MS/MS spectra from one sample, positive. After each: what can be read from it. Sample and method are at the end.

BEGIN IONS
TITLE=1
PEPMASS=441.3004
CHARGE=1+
423.285 88
373.238 76 C23H33O4+ (C5H8 lost)
317.175 999 C19H25O4+ (C9H16 lost)
301.252 77 C21H33O+ (C7H8O3 lost)
287.239 52
261.113 57 C15H17O4+ (C13H24 lost)
249.112 955 C14H17O4+ (C14H24 lost)
247.097 78 C14H15O4+ (C14H26 lost)
219.174 87 C15H23O+
219.101 66 C13H15O3+
207.102 52 C12H15O3+
193.050 999 C10H9O4+
189.164 54 C14H21+
181.050 59 C9H9O4+
149.133 79 C11H17+
149.096 67 C10H13O+
147.117 76
137.133 77 C10H17+
135.117 105
133.101 61
123.117 141
121.101 113
119.086 60 C9H11+
109.101 228 C8H13+
107.085 114 C8H11+
95.086 201 C7H11+
81.070 111 C6H9+
69.070 234 C5H9+
END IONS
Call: Composition C28H41O4+; not identified further. Estimated probability 0.94. RT 524 s.

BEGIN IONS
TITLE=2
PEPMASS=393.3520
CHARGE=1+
393.353 999 C29H45+ (precursor)
187.148 130 C14H19+
185.132 104 C14H17+
173.133 174 C13H17+
161.133 118 C12H17+
159.117 259 C12H15+
157.101 369 C12H13+
149.133 100 C11H17+
147.117 254
145.101 290 C11H13+
135.117 94
133.101 168
131.086 100 C10H11+
123.117 93
121.101 115
119.086 154 C9H11+
109.101 212 C8H13+
107.086 211 C8H11+
105.070 93 C8H9+
97.101 160 C7H13+
95.085 291 C7H11+
93.070 110 C7H9+
83.086 190 C6H11+
81.070 431 C6H9+
71.086 111 C5H11+
69.070 292 C5H9+
67.055 130 C5H7+
57.070 108 C4H9+
END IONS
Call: Ion formula probably C29H45+. Estimated probability 0.77. RT 525 s.

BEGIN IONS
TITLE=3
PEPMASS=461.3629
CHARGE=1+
443.353 98 C29H47O3+ (H2O lost)
415.358 258 C28H47O2+ (CH2O2 lost)
275.274 70 C20H35+ (C9H14O4 lost)
206.203 34
185.132 34
173.132 46 C13H17+
153.091 999 C9H13O2+
149.132 48 C11H17+
147.820 39
123.117 41
121.101 62
113.060 43 C6H9O2+
111.117 33
109.101 79 C8H13+
109.065 110 C7H9O+
107.085 48 C8H11+
95.086 88 C7H11+
93.070 48 C7H9+
85.102 38
83.085 82 C6H11+
81.070 106 C6H9+
71.050 29
69.070 120 C5H9+
69.034 89 C4H5O+
67.054 43 C5H7+
55.055 34
END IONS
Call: Composition C29H49O4+; not identified further. Estimated probability 0.99. RT 527 s.

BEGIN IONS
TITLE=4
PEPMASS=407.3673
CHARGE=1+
407.368 999 C30H47+ (precursor)
245.226 82 C18H29+ (C12H18 lost)
243.211 73 C18H27+ (C12H20 lost)
217.195 104 C16H25+ (C14H22 lost)
215.179 132 C16H23+ (C14H24 lost)
205.195 76 C15H25+
203.179 121 C15H23+
201.163 107
191.179 183 C14H23+
189.164 197 C14H21+
187.149 89 C14H19+
177.164 142 C13H21+
175.148 103 C13H19+
163.148 105 C12H19+
161.133 120 C12H17+
149.133 109 C11H17+
147.116 96
137.132 70 C10H17+
135.117 144
133.101 81
123.117 140
121.101 180
119.086 107 C9H11+
109.101 328 C8H13+
107.086 166 C8H11+
95.086 389 C7H11+
81.070 142 C6H9+
69.070 91 C5H9+
END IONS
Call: Composition C30H47+; not identified further. Estimated probability 0.96. RT 534 s.
Chance of each structure for C30H50O2 [M+H-2H2O]+: Betulin, C=C(C)C1CCC2(CO)CCC3(C)C(CCC4C5(C)CCC(O)C(C)(C)C5CCC43C)C12: 13% | none of these: 87%

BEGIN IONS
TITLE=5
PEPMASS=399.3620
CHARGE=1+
399.363 742 C28H47O+ (precursor)
381.352 999 C28H45+ (H2O lost)
358.309 275
255.210 227 C19H27+ (C9H20O lost)
213.164 191 C16H21+ (C12H26O lost)
199.148 240 C15H19+
187.148 190 C14H19+
177.128 220 C12H17O+
173.133 274 C13H17+
161.133 427 C12H17+
159.117 697 C12H15+
149.133 274 C11H17+
147.117 206
145.101 194 C11H13+
135.117 269
133.101 209
123.117 154
121.101 159
119.086 170 C9H11+
109.101 218 C8H13+
107.086 210 C8H11+
105.070 225 C8H9+
97.101 201 C7H13+
95.086 457 C7H11+
93.070 158 C7H9+
81.070 356 C6H9+
69.070 165 C5H9+
57.070 180 C4H9+
END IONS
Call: Composition C28H47O+; not identified further. Estimated probability 1.00. RT 535 s.

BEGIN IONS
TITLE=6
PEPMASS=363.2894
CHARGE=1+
363.290 999 C23H39O3+ (precursor)
331.263 88 C22H35O2+ (CH4O lost)
307.227 105 C19H31O3+ (C4H8 lost)
289.253 22 C20H33O+ (C3H6O2 lost)
179.143 465 C12H19O+ (C11H20O2 lost)
165.127 22 C11H17O+ (C12H22O2 lost)
149.132 34 C11H17+
147.117 40
137.096 25 C9H13O+
135.117 22
133.101 28
123.116 22
123.081 275 C8H11O+
121.101 29
119.086 34 C9H11+
109.101 40 C8H13+
109.065 42 C7H9O+
107.086 50 C8H11+
97.065 22 C6H9O+
95.086 73 C7H11+
93.070 32 C7H9+
83.086 26 C6H11+
81.070 64 C6H9+
72.081 40
71.086 25 C5H11+
69.070 45 C5H9+
67.055 26 C5H7+
55.055 22 C4H7+
END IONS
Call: Likely formula C23H38O3 ([M+H]+, ion C23H39O3+). Estimated probability 0.82. RT 536 s.
Chance of each structure for C23H38O3 [M+H]+: methyl 11-(3,4-dimethyl-5-pentylfuran-2-yl)undec-10-enoate, CCCCCc1oc(C=CCCCCCCCCC(=O)OC)c(C)c1C: 19% | none of these: 81%

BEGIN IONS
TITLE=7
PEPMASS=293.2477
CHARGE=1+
293.248 159 C19H33O2+ (precursor)
261.221 93 C18H29O+ (CH4O lost)
243.211 72 C18H27+ (CH6O2 lost)
187.148 73
173.133 110
163.148 62 C12H19+ (C7H14O2 lost)
161.132 63 C12H17+ (C7H16O2 lost)
159.117 87 C12H15+ (C7H18O2 lost)
151.148 72 C11H19+ (C8H14O2 lost)
149.133 120 C11H17+ (C8H16O2 lost)
137.132 161 C10H17+ (C9H16O2 lost)
135.117 117
133.101 61
131.086 81 C10H11+ (C9H22O2 lost)
123.117 262
121.101 142
109.101 453 C8H13+ (C11H20O2 lost)
107.086 138 C8H11+ (C11H22O2 lost)
97.101 101 C7H13+ (C12H20O2 lost)
95.086 999 C7H11+ (C12H22O2 lost)
93.070 138 C7H9+
83.086 134 C6H11+
81.070 968 C6H9+
79.055 76 C6H7+
69.070 243 C5H9+
67.055 710 C5H7+
57.070 82 C4H9+
55.055 90 C4H7+
END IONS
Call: Composition C19H33O2+; not identified further. Class: Fatty Acyls. Estimated probability 1.00. RT 541 s.

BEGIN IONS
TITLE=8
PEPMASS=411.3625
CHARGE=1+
411.363 681 C29H47O+ (precursor)
393.352 470 C29H45+ (H2O lost)
309.257 144 C23H33+ (C6H14O lost)
271.205 146 C19H27O+ (C10H20 lost)
253.195 229 C19H25+ (C10H22O lost)
213.163 154 C16H21+ (C13H26O lost)
199.148 220 C15H19+
187.148 179 C14H19+
185.132 184 C14H17+
173.133 182 C13H17+
161.133 216 C12H17+
159.117 332 C12H15+
157.101 155 C12H13+
149.132 172 C11H17+
147.117 215
135.117 162
133.101 204
123.117 153
121.101 139
109.101 240 C8H13+
107.086 178 C8H11+
97.101 142 C7H13+
95.086 264 C7H11+
83.086 999 C6H11+
81.070 304 C6H9+
69.070 337 C5H9+
57.070 238 C4H9+
55.055 171 C4H7+
END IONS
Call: Composition C29H47O+; not identified further. Class: Steroids and steroid derivatives. Estimated probability 1.00. RT 541 s.

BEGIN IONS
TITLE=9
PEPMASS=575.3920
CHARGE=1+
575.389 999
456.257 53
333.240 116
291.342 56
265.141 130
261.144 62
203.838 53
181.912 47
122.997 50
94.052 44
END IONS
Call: No annotation. RT 542 s.

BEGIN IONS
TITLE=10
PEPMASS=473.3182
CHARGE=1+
417.255 296 C25H38O3P+ (C4H8 lost)
361.193 999 C21H30O3P+ (C8H16 lost)
305.130 452 C17H22O3P+ (C12H24 lost)
249.068 251 C13H14O3P+
57.070 82 C4H9+
END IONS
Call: Likely formula C29H45O3P ([M+H]+, ion C29H46O3P+). Estimated probability 0.92. RT 545 s.
Chance of each structure for C29H45O3P [M+H]+: CC(C)(C)c1ccc(OP(C)(=O)Oc2ccc(C(C)(C)C)cc2C(C)(C)C)c(C(C)(C)C)c1: 25% | bis(2,4-ditert-butylphenyl) methyl phosphite, COP(Oc1ccc(C(C)(C)C)cc1C(C)(C)C)Oc1ccc(C(C)(C)C)cc1C(C)(C)C: 14% | Cc1cc(C(C)(C)C)c(OP(O)Oc2ccc(C(C)(C)C)cc2C(C)(C)C)c(C(C)(C)C)c1: 11% | none of these: 50%

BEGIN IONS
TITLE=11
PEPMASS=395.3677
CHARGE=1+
395.367 999 C29H47+ (precursor)
213.164 67 C16H21+ (C13H26 lost)
173.133 151 C13H17+
161.133 120 C12H17+
159.117 384 C12H15+
157.102 74 C12H13+
147.117 281
145.101 418 C11H13+
135.117 95
133.101 245
131.086 91 C10H11+
123.117 82
121.101 76
119.086 91 C9H11+
111.117 99 C8H15+
109.101 156 C8H13+
107.086 113 C8H11+
105.070 151 C8H9+
97.101 109 C7H13+
95.086 238 C7H11+
93.070 98 C7H9+
85.101 105 C6H13+
83.086 110 C6H11+
81.070 320 C6H9+
71.086 130 C5H11+
69.070 116 C5H9+
67.055 78 C5H7+
57.070 129 C4H9+
END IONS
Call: Composition C29H47+; not identified further. Estimated probability 0.99. RT 551 s.

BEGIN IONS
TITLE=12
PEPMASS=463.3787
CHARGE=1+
463.379 441 C29H51O4+ (precursor)
445.368 440 C29H49O3+ (H2O lost)
417.373 201 C28H49O2+ (CH2O2 lost)
347.331 245 C24H43O+ (C5H8O3 lost)
319.299 172
313.214 255
301.289 71 C22H37+ (C7H14O4 lost)
177.091 176 C11H13O2+
173.021 237
167.070 81 C9H11O3+
151.075 72 C9H11O2+
139.075 999 C8H11O2+
137.096 66 C9H13O+
127.075 633 C7H11O2+
125.060 119 C7H9O2+
123.080 118 C8H11O+
111.117 92 C8H15+
109.101 85 C8H13+
109.065 125 C7H9O+
97.101 154 C7H13+
95.086 143 C7H11+
93.070 65 C7H9+
85.101 195 C6H13+
83.086 133 C6H11+
81.070 156 C6H9+
71.086 332 C5H11+
69.070 195 C5H9+
57.070 303 C4H9+
END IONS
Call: Composition C29H51O4+; not identified further. Estimated probability 0.98. RT 555 s.

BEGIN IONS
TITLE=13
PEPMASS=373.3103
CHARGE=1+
373.310 999 C25H41O2+ (precursor)
355.300 198 C25H39O+ (H2O lost)
317.248 116 C21H33O2+ (C4H8 lost)
315.269 123 C22H35O+ (C3H6O lost)
289.288 130
249.185 215 C16H25O2+ (C9H16 lost)
219.211 180 C16H27+ (C9H14O2 lost)
177.091 109 C11H13O2+ (C14H28 lost)
173.133 109 C13H17+
165.164 120 C12H21+
163.148 194 C12H19+
161.132 141 C12H17+
149.133 118 C11H17+
137.132 434 C10H17+
135.117 234
133.101 145
123.117 213
121.101 129
111.117 110 C8H15+
109.101 245 C8H13+
107.086 161 C8H11+
99.081 123 C6H11O+
95.086 294 C7H11+
85.029 779 C4H5O2+
83.086 246 C6H11+
81.070 238 C6H9+
69.070 514 C5H9+
57.070 109 C4H9+
END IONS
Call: Composition C25H41O2+; not identified further. Estimated probability 0.97. RT 556 s.

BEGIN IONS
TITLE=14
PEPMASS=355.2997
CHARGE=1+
355.300 999 C25H39O+ (precursor)
337.288 141 C25H37+ (H2O lost)
299.236 235 C21H31O+ (C4H8 lost)
287.236 115
286.229 137 C20H30O+•
271.206 164 C19H27O+ (C6H12 lost)
269.227 147 C20H29+ (C5H10O lost)
253.195 117 C19H25+ (C6H14O lost)
245.190 138 C17H25O+ (C8H14 lost)
231.174 319 C16H23O+ (C9H16 lost)
229.159 127 C16H21O+ (C9H18 lost)
213.164 123 C16H21+ (C9H18O lost)
187.148 142 C14H19+ (C11H20O lost)
173.133 139 C13H17+ (C12H22O lost)
171.117 149 C13H15+ (C12H24O lost)
161.133 135 C12H17+ (C13H22O lost)
159.116 151 C12H15+ (C13H24O lost)
151.148 134 C11H19+
149.133 116 C11H17+
137.132 220 C10H17+
135.117 144
121.101 142
109.101 122 C8H13+
107.085 118 C8H11+
95.086 350 C7H11+
83.086 133 C6H11+
69.070 498 C5H9+
57.070 131 C4H9+
END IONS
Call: Ion formula probably C25H39O+. Estimated probability 0.80. RT 556 s.

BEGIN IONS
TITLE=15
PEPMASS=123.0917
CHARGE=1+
123.092 999 C7H11N2+ (precursor)
90.948 5
82.065 25 C5H8N+ (C2H3N lost)
72.938 8
END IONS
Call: Composition C7H11N2+; not identified further. Estimated probability 1.00. RT 706 s.

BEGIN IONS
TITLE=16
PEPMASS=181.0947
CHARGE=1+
181.095 999 C7H14N2NaO2+ (precursor)
140.068 45 C5H11NNaO2+ (C2H3N lost)
121.073 15 C5H10N2Na+ (C2H4O2 lost)
108.006 152 C3H3NNaO2+ (C4H11N lost)
96.078 129 C4H11NNa+ (C3H3NO2 lost)
83.060 14 C4H7N2+ (C3H7NaO2 lost)
74.097 12 C4H12N+ (C3H2NNaO2 lost)
END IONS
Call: Likely formula C7H14N2O2 ([M+Na]+, ion C7H14N2NaO2+). Estimated probability 0.97. RT 708 s.
Chance of each structure for C7H14N2O2 [M+Na]+: N-(diethylcarbamoyl)acetamide, CCN(CC)C(=O)NC(C)=O: 14% | none of these: 86%

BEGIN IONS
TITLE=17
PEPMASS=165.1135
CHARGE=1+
165.114 604 C8H13N4+ (precursor)
148.087 999 C8H10N3+ (NH3 lost)
124.087 501 C6H10N3+ (C2H3N lost)
107.060 949 C6H7N2+ (C2H6N2 lost)
83.061 398 C4H7N2+ (C4H6N2 lost)
66.034 70 C4H4N+ (C4H9N3 lost)
59.061 90 C2H7N2+ (C6H6N2 lost)
END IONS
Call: Composition C8H13N4+; not identified further. Estimated probability 1.00. RT 709 s.

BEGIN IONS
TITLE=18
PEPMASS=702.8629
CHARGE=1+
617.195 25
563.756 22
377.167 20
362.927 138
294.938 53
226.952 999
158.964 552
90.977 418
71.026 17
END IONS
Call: No confident match or formula. RT 712 s.

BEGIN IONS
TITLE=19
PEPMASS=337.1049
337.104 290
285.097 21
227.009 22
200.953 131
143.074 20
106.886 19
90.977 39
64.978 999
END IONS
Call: Not annotated. RT 716 s.

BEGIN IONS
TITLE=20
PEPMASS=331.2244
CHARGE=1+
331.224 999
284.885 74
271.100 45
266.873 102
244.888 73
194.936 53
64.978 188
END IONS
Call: Unassigned. RT 717 s.

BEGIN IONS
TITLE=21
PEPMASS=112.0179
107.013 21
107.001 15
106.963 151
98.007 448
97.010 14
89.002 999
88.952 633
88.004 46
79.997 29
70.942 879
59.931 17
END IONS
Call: No confident match or formula. RT 717 s.

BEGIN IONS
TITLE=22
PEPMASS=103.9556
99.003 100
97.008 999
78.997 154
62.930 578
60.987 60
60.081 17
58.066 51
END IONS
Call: No confident match or formula. RT 725 s.

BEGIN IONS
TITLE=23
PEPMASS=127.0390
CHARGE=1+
127.039 999 C6H7O3+ (precursor)
121.967 14
121.959 11
118.968 44
118.943 26
117.936 10
116.972 91
109.028 108 C6H5O2+ (H2O lost)
103.956 33
103.948 24
102.970 11
102.948 8
99.044 207 C5H7O2+ (CO lost)
85.963 13
85.946 28
85.029 17 C4H5O2+ (C2H2O lost)
84.960 40
83.049 9 C5H7O+ (CO2 lost)
81.070 17
81.034 88 C5H5O+ (CH2O2 lost)
71.050 132 C4H7O+ (C2O2 lost)
69.034 23 C4H5O+ (C2H2O2 lost)
67.935 121
67.055 8
57.935 86
57.034 15 C3H5O+ (C3H2O2 lost)
55.018 71 C3H3O+ (C3H4O2 lost)
53.039 45 C4H5+ (C2H2O3 lost)
END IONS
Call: Composition C6H7O3+; not identified further. Class: Pyrans. Estimated probability 1.00. RT 739 s.

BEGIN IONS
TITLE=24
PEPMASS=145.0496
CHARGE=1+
145.050 170 C6H9O4+ (precursor)
140.030 10
127.039 197 C6H7O3+ (H2O lost)
122.019 753
121.966 148
117.070 13
105.070 11
104.009 17
103.956 13
101.023 15
99.044 999 C5H7O2+ (CH2O2 lost)
97.008 70
85.029 52 C4H5O2+ (C2H4O2 lost)
84.960 19
83.013 19
81.034 80 C5H5O+ (CH2O2 + H2O lost)
71.049 250 C4H7O+ (C2H2O3 lost)
69.034 13
62.930 32
57.034 35
55.018 28
53.039 42 C4H5+ (C2H4O4 lost)
END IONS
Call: Composition C6H9O4+; not identified further. Estimated probability 1.00. RT 745 s.

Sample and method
Source given for the study: environmental samples
MS platform: Q Exactive
Study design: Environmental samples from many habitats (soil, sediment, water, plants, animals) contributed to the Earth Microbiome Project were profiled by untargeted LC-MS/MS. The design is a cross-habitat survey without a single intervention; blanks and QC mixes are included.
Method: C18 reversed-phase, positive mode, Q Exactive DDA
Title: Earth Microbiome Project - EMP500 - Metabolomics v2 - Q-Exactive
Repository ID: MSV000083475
